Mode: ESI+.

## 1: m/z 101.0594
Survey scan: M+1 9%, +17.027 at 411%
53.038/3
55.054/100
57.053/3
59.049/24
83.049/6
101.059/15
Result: Composition C5H9O2+; not identified further. Elutes at 7.8 min. Collision energy 35.
Assigned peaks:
- 101.059 C5H9O2+ precursor
- 83.049 C5H7O+ loss of H2O
- 59.049 C3H7O+ loss of C2H2O
- 55.054 C4H7+ loss of CH2O2

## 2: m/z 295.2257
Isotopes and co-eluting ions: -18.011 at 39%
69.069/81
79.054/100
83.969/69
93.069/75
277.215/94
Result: C18H31O3+; most likely C18H30O3 as [M+H]+. No structure assigned. Elutes at 7.8 min. Collision energy 35.
Assigned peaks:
- 277.215 C18H29O2+ loss of H2O
- 93.069 C7H9+
- 79.054 C6H7+
- 69.069 C5H9+
Candidates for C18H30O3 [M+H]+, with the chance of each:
- 0.26 OPC-8, CCC=CCC1C(=O)CCC1CCCCCCCC(=O)O
- 0.10 8-(5-hexylfuran-2-yl)octanoic acid, CCCCCCc1ccc(CCCCCCCC(=O)O)o1
- 0.10 C=C(C(=O)O)C1OC1CCCCC=C(C)CCCCCC
- 0.54 other

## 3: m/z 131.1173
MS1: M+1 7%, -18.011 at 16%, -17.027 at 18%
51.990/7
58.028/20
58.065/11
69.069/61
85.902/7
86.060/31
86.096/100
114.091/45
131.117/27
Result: C6H15N2O+; most likely C6H14N2O as [M+H]+. No structure assigned. Elutes at 7.9 min. Collision energy 35.
Assigned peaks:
- 131.117 C6H15N2O+ precursor
- 114.091 C6H12NO+ loss of NH3
- 86.096 C5H12N+ loss of CH3NO
- 86.060 C4H8NO+ loss of C2H7N
- 69.069 C5H9+ loss of CH6N2O
- 58.065 C3H8N+ loss of C3H7NO
- 58.028 C2H4NO+ loss of C4H11N
Candidates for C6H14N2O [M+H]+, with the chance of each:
- 0.34 N-(5-aminopentyl)formamide, NCCCCCNC=O
- 0.66 other

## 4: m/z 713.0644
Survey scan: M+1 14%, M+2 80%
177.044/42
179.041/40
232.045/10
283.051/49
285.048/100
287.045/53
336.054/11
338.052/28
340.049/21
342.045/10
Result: Unknown. Elutes at 7.9 min. Collision energy 35.

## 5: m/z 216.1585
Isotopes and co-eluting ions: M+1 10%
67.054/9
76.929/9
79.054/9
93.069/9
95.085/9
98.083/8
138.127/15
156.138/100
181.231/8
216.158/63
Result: C11H22NO3+; most likely C11H21NO3 as [M+H]+. No structure assigned. Elutes at 7.9 min. Collision energy 35.
Assigned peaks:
- 216.158 C11H22NO3+ precursor
- 156.138 C9H18NO+ loss of C2H4O2
- 138.127 C9H16N+ loss of C2H6O3
- 95.085 C7H11+ loss of C4H11NO3
- 93.069 C7H9+ loss of C4H13NO3
- 79.054 C6H7+ loss of C5H15NO3
- 67.054 C5H7+ loss of C6H15NO3

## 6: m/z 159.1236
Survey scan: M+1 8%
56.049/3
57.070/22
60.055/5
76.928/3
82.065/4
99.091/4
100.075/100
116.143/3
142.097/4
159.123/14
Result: C6H15N4O+; most likely C6H14N4O as [M+H]+. No structure assigned. Elutes at 7.9 min. Collision energy 35.
Assigned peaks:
- 159.123 C6H15N4O+ precursor
- 142.097 C6H12N3O+ loss of NH3
- 100.075 C5H10NO+ loss of CH5N3
- 82.065 C5H8N+ loss of CH7N3O
- 57.070 C4H9+ loss of C2H6N4O

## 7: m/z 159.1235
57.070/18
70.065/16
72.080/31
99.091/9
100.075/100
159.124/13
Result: C6H15N4O+; most likely C6H14N4O as [M+H]+. No structure assigned. Elutes at 8.0 min. Collision energy 35.
Assigned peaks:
- 159.124 C6H15N4O+ precursor
- 100.075 C5H10NO+ loss of CH5N3
- 99.091 C5H11N2+ loss of CH4N2O
- 72.080 C4H10N+ loss of C2H5N3O
- 70.065 C4H8N+ loss of C2H7N3O
- 57.070 C4H9+ loss of C2H6N4O

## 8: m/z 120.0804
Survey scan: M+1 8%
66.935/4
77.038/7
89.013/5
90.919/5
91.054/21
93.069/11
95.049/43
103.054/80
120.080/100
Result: Composition C8H10N+; not identified further. May be an in-source fragment. Elutes at 8.1 min. Collision energy 35.
Assigned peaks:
- 120.080 C8H10N+ precursor
- 103.054 C8H7+ loss of NH3
- 93.069 C7H9+ loss of HCN
- 91.054 C7H7+ loss of CH3N
- 77.038 C6H5+ loss of C2H5N

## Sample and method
Sample origin: Homo sapiens
Instrument: Obitrap ID-X Tribrid
Study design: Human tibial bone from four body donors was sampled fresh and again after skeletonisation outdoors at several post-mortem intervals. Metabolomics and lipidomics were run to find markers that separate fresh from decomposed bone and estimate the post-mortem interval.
Sample metadata: time: 872 days post-mortem; material: tibial bone; method: HILIC, positive ESI, metabolomics; clinical group: deceased body donor; decomposition stage: Skeletonised
Data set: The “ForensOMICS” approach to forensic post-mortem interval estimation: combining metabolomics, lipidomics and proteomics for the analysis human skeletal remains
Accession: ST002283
